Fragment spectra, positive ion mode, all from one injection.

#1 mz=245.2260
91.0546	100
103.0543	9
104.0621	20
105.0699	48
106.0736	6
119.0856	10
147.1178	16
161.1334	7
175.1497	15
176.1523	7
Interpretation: Ion formula C18H29+; adduct and structure open. RT 37.1 min.
Peaks: 91.0546 C7H7+; 103.0543 C8H7+; 104.0621 C8H8+•; 105.0699 C8H9+; 119.0856 C9H11+; 147.1178 C11H15+ loss of C7H14; 161.1334 C12H17+ loss of C6H12

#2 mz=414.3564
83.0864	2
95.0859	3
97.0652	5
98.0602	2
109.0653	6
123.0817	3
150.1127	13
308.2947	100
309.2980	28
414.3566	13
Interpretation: Ion formula C24H48NO4+; adduct and structure open. RT 35.2 min.
Peaks: 97.0652 C6H9O+; 109.0653 C7H9O+; 150.1127 C6H16NO3+; 308.2947 C20H38NO+; 414.3566 C24H48NO4+ (precursor)

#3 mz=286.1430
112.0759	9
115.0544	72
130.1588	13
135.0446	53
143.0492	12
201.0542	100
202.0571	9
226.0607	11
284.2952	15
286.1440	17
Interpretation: Formula C17H19NO3, ion [M+H]+. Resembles Piperine (O=C(C=CC=Cc1ccc2c(c1)OCO2)N1CCCCC1) but not peak for peak; possibly an isomer. RT 33.9 min.
Peaks: 112.0759 C6H10NO+; 115.0544 C9H7+; 135.0446 C8H7O2+; 143.0492 C10H7O+; 201.0542 C12H9O3+ loss of C5H11N; 286.1440 C17H20NO3+ (precursor)

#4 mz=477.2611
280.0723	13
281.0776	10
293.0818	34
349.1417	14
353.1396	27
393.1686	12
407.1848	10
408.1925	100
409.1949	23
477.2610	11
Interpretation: C30H37O5+; most likely C30H36O5 as [M+H]+. No structure assigned. RT 34.7 min.
Peaks: 280.0723 C17H12O4+•; 293.0818 C18H13O4+; 353.1396 C21H21O5+; 393.1686 C24H25O5+ loss of C6H12; 407.1848 C25H27O5+ loss of C5H10; 408.1925 C25H28O5+•; 477.2610 C30H37O5+ (precursor)

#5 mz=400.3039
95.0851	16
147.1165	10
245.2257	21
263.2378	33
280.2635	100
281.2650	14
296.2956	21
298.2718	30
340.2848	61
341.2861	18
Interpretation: C22H42NO5+; most likely C22H41NO5 as [M+H]+. No structure assigned. RT 31.2 min.
Peaks: 95.0851 C7H11+; 147.1165 C11H15+; 263.2378 C18H31O+; 280.2635 C18H34NO+; 296.2956 C19H38NO+; 340.2848 C20H38NO3+ loss of C2H4O2

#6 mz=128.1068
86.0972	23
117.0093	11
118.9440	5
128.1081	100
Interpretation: C7H14NO+; most likely C7H13NO as [M+H]+. No structure assigned. RT 30.6 min.
Peaks: 86.0972 C5H12N+ loss of C2H2O; 128.1081 C7H14NO+ (precursor)
Possible structures for C7H13NO [M+H]+ (probability): 1-acetylpiperidine, CC(=O)N1CCCCC1: 0.30; not listed: 0.70

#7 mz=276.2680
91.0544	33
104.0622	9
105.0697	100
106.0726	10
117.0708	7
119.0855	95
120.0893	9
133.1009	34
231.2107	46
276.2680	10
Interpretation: Ion formula C19H34N+; adduct and structure open. RT 36.7 min.
Peaks: 91.0544 C7H7+; 105.0697 C8H9+; 117.0708 C9H9+; 119.0855 C9H11+; 133.1009 C10H13+; 231.2107 C17H27+ loss of C2H7N; 276.2680 C19H34N+ (precursor)

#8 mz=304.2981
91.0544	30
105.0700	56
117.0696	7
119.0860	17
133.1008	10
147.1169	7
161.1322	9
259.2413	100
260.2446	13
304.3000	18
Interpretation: Ion formula C21H38N+; adduct and structure open. RT 37.4 min.
Peaks: 91.0544 C7H7+; 105.0700 C8H9+; 117.0696 C9H9+; 119.0860 C9H11+; 133.1008 C10H13+; 147.1169 C11H15+; 161.1322 C12H17+; 259.2413 C19H31+ loss of C2H7N; 304.3000 C21H38N+ (precursor)

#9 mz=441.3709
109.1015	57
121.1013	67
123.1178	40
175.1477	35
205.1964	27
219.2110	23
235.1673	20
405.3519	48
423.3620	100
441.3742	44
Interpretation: Ion formula C30H49O2+; adduct and structure open. RT 31.7 min.
Peaks: 109.1015 C8H13+; 121.1013 C9H13+; 123.1178 C9H15+; 175.1477 C13H19+; 219.2110 C16H27+; 405.3519 C30H45+ loss of 2 H2O; 423.3620 C30H47O+ loss of H2O; 441.3742 C30H49O2+ (precursor)

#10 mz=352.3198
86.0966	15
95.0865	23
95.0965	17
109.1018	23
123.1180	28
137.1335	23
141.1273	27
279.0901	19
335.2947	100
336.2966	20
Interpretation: Ion formula C22H42NO2+; adduct and structure open. RT 35.5 min.
Peaks: 86.0966 C5H12N+; 95.0865 C7H11+; 109.1018 C8H13+; 137.1335 C10H17+; 141.1273 C9H17O+; 335.2947 C22H39O2+ loss of NH3

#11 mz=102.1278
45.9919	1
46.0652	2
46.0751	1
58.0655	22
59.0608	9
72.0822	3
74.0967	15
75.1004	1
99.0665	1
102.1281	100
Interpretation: C6H16N+; most likely C6H15N as [M+H]+. No structure assigned. Class: Organonitrogen compounds. RT 36.9 min.
Peaks: 46.0652 C2H8N+ loss of C4H8; 58.0655 C3H8N+ loss of C3H8; 74.0967 C4H12N+ loss of C2H4; 102.1281 C6H16N+ (precursor)
Possible structures for C6H15N [M+H]+ (probability): Triethylamine, CCN(CC)CC: 0.55; not listed: 0.45

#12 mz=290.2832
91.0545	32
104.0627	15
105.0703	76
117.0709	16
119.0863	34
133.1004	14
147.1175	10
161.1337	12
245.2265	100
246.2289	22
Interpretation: Ion formula C20H36N+; adduct and structure open. RT 36.8 min.
Peaks: 91.0545 C7H7+; 104.0627 C8H8+•; 105.0703 C8H9+; 117.0709 C9H9+; 119.0863 C9H11+; 133.1004 C10H13+; 147.1175 C11H15+; 245.2265 C18H29+ loss of C2H7N

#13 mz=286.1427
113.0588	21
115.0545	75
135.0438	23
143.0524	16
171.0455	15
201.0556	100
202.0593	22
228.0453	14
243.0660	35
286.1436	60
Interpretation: Ion formula C17H20NO3+; adduct and structure open. RT 32.5 min.
Peaks: 113.0588 C6H9O2+; 115.0545 C9H7+; 135.0438 C8H7O2+; 201.0556 C12H9O3+ loss of C5H11N; 286.1436 C17H20NO3+ (precursor)

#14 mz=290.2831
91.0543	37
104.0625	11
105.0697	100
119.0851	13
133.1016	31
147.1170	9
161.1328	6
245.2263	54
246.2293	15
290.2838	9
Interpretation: Ion formula C20H36N+; adduct and structure open. RT 37.3 min.
Peaks: 91.0543 C7H7+; 104.0625 C8H8+•; 105.0697 C8H9+; 119.0851 C9H11+; 133.1016 C10H13+; 147.1170 C11H15+; 161.1328 C12H17+; 245.2263 C18H29+ loss of C2H7N; 290.2838 C20H36N+ (precursor)

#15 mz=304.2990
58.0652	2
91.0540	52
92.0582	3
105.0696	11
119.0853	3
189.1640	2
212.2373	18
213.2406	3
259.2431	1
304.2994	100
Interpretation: Benzododecinium, CCCCCCCCCCCC[N+](C)(C)Cc1ccccc1 or a close isomer (C21H38N, [M]+). RT 36.9 min.
Peaks: 91.0540 C7H7+; 105.0696 C8H9+; 119.0853 C9H11+; 212.2373 C14H30N+ loss of C7H8; 304.2994 C21H38N+ (precursor)
Possible structures for C21H38N [M]+ (probability): Benzododecinium, CCCCCCCCCCCC[N+](C)(C)Cc1ccccc1: 0.93; not listed: 0.07

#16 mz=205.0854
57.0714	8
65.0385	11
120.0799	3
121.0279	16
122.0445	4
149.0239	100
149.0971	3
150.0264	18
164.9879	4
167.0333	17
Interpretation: Ion formula C12H13O3+; adduct and structure open. Class: Benzene and substituted derivatives. RT 30.7 min.
Peaks: 65.0385 C5H5+; 121.0279 C7H5O2+ loss of C5H8O; 149.0239 C8H5O3+ loss of C4H8
Possible structures for C12H14O4 [M+H-H2O]+ (probability): Diethyl phthalate, CCOC(=O)c1ccccc1C(=O)OCC: 0.12; Monobutyl phthalate, CCCCOC(=O)c1ccccc1C(=O)O: 0.05; not listed: 0.83

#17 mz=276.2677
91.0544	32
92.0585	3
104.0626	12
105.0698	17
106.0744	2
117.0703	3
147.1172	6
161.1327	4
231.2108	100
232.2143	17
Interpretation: Ion formula C19H34N+; adduct and structure open. RT 35.9 min.
Peaks: 91.0544 C7H7+; 104.0626 C8H8+•; 105.0698 C8H9+; 147.1172 C11H15+; 161.1327 C12H17+; 231.2108 C17H27+ loss of C2H7N

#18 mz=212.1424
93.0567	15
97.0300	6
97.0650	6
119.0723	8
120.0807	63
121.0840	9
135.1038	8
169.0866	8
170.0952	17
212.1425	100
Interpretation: C15H18N+; most likely C15H17N as [M+H]+. No structure assigned. RT 30.9 min.
Peaks: 93.0567 C6H7N+•; 119.0723 C8H9N+•; 120.0807 C8H10N+ loss of C7H8; 135.1038 C9H13N+•; 212.1425 C15H18N+ (precursor)
Possible structures for C15H17N [M+H]+ (probability): N-phenyl-4-propan-2-ylaniline, CC(C)c1ccc(Nc2ccccc2)cc1: 0.20; not listed: 0.80

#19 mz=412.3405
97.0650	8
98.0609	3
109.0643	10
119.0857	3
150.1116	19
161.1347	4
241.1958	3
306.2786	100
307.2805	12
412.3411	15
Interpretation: Ion formula C24H46NO4+; adduct and structure open. RT 32.1 min.
Peaks: 97.0650 C6H9O+; 109.0643 C7H9O+; 150.1116 C6H16NO3+; 306.2786 C20H36NO+; 412.3411 C24H46NO4+ (precursor)

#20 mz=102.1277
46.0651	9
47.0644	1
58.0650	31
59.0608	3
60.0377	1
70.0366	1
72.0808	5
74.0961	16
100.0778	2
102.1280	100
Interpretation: C6H16N+; most likely C6H15N as [M+H]+. No structure assigned. Class: Organonitrogen compounds. RT 36.4 min.
Peaks: 46.0651 C2H8N+ loss of C4H8; 58.0650 C3H8N+ loss of C3H8; 72.0808 C4H10N+ loss of C2H6; 74.0961 C4H12N+ loss of C2H4; 102.1280 C6H16N+ (precursor)
Possible structures for C6H15N [M+H]+ (probability): Triethylamine, CCN(CC)CC: 0.55; not listed: 0.45

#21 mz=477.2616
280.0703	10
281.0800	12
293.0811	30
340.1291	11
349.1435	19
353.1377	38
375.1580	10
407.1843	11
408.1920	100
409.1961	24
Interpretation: C30H37O5+; most likely C30H36O5 as [M+H]+. No structure assigned. RT 35.4 min.
Peaks: 281.0800 C17H13O4+; 293.0811 C18H13O4+; 349.1435 C22H21O4+; 353.1377 C21H21O5+; 375.1580 C24H23O4+; 407.1843 C25H27O5+ loss of C5H10; 408.1920 C25H28O5+•

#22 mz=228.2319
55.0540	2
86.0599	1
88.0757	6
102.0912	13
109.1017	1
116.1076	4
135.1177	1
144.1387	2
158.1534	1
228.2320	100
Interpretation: Ion formula C14H30NO+; adduct and structure open. RT 33.3 min.
Peaks: 55.0540 C4H7+; 86.0599 C4H8NO+; 88.0757 C4H10NO+; 102.0912 C5H12NO+; 109.1017 C8H13+; 116.1076 C6H14NO+; 144.1387 C8H18NO+ loss of C6H12; 158.1534 C9H20NO+ loss of C5H10; 228.2320 C14H30NO+ (precursor)
Possible structures for C14H29NO [M+H]+ (probability): Tetradecanamide, CCCCCCCCCCCCCC(N)=O: 0.24; NN-Dimethyllauramide, CCCCCCCCCCCC(=O)N(C)C: 0.07; N-decylbutanamide, CCCCCCCCCCNC(=O)CCC: 0.05; not listed: 0.64

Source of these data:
Source: Stereospermum acuminatissimum
Study design: Dereplication of iridoid-type compounds in an extract of Stereospermum acuminatissimum using GNPS molecular networking.
Study: extraction of irridoids from stereospermum genus.
